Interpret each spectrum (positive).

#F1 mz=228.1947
{"mass": [67.0548,81.0702,83.0858,95.0856,97.1014,109.1011,119.0856,133.1008,175.1475,210.1122], "int": [17,33,39,100,22,68,21,23,42,19], "annotation": ["C5H7+","C6H9+","C6H11+","C7H11+","C7H13+","C8H13+","C9H11+","C10H13+ (C3H13NO2 lost)","C13H19+ (2 H2O + NH3 lost)",""]}
-> Composition C13H26NO2+; not identified further. Retention time: 1395 s. Collision energy 35.

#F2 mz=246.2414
{"mass": [88.0757,102.0917,106.0862,151.1057,173.0794,228.2314,246.2420], "int": [5,3,5,2,2,9,100], "annotation": ["","","","","","C14H30NO+ (H2O lost)","C14H32NO2+ precursor"]}
-> Composition C14H32NO2+; not identified further. Retention time: 1399 s. Collision energy 35.

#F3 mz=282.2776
{"mass": [69.0705,83.0859,95.0855,97.1014,111.0809,111.1169,114.0914,121.1007,125.0962,135.1164], "int": [66,95,62,100,47,50,58,48,47,64], "annotation": ["C5H9+","C6H11+","C7H11+","C7H13+","C7H11O+","C8H15+","C6H12NO+","C9H13+","C8H13O+","C10H15+"]}
-> Composition C18H36NO+; not identified further. Retention time: 1449 s. Collision energy 35.

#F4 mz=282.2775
{"mass": [69.0702,83.0860,95.0856,97.1014,100.0757,111.1170,121.1012,135.1165,247.2411,282.2775], "int": [70,100,43,83,38,58,51,46,36,38], "annotation": ["C5H9+","C6H11+","C7H11+","C7H13+","C5H10NO+","C8H15+","C9H13+","C10H15+","C18H31+ (H2O + NH3 lost)","C18H36NO+ precursor"]}
-> Composition C18H36NO+; not identified further. Retention time: 1471 s. Collision energy 35.

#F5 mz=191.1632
{"mass": [57.0705,59.0497,93.0929,108.9046,113.9053,126.9190,144.1026], "int": [28,100,10,25,13,10,12], "annotation": ["C4H9+","C3H7O+","","","","",""]}
-> Ion C10H23O3+, likely [M+H]+ of C10H22O3; structure open. Retention time: 1497 s. Collision energy 35.

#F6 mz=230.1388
{"mass": [107.0597,124.0866,148.0866,189.1131,212.2359,230.1391], "int": [2,6,7,3,3,100], "annotation": ["C6H7N2+","C6H10N3+","C8H10N3+ (C4H6N2 lost)","C10H13N4+ (C2H3N lost)","","C12H16N5+ precursor"]}
-> Ion formula probably C12H16N5+. Retention time: 1507 s. Collision energy 35.

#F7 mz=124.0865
{"mass": [83.0608,104.9505,107.0602,111.0831,124.0866], "int": [3,2,2,2,100], "annotation": ["C4H7N2+ (C2H3N lost)","","C6H7N2+ (NH3 lost)","","C6H10N3+ precursor"]}
-> Composition C6H10N3+; not identified further. Retention time: 1518 s. Collision energy 35.

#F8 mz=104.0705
{"mass": [57.0341,76.0434,84.1152,86.0602,104.0705], "int": [13,6,7,100,98], "annotation": ["C3H5O+ (CH5NO lost)","","","C4H8NO+ (H2O lost)","C4H10NO2+ precursor"]}
-> Composition C4H10NO2+; not identified further. Retention time: 1560 s. Collision energy 35.
Ranked candidates for C4H9NO2 [M+H]+: HBA, CC(O)CC(N)=O: 0.22 | 3-amino-2-hydroxybutanal, CC(N)C(O)C=O: 0.07 | something else: 0.71

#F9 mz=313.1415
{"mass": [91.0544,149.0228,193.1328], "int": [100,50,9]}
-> No confident match or formula. Retention time: 1637 s. Collision energy 35.

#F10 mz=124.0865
{"mass": [83.0606,87.0355,107.0602,124.0866], "int": [4,2,3,100], "annotation": ["C4H7N2+ (C2H3N lost)","","C6H7N2+ (NH3 lost)","C6H10N3+ precursor"]}
-> Composition C6H10N3+; not identified further. Retention time: 1665 s. Collision energy 35.

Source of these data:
Organism: Mus musculus
Mass spectrometer: Thermo Q Exactive Orbitrap
Study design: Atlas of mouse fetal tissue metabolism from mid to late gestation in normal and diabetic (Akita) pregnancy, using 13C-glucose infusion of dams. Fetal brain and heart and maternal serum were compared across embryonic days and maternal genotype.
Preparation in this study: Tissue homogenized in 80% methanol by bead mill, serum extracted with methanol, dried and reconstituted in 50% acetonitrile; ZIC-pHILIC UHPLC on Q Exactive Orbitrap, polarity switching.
Sample metadata: treatment: 13C-glucose infusion of dam for 3 hours; genotype: Akita diabetic dam; health: diabetic pregnancy (hyperglycemic); time: embryonic day 15; material: fetal brain
Study: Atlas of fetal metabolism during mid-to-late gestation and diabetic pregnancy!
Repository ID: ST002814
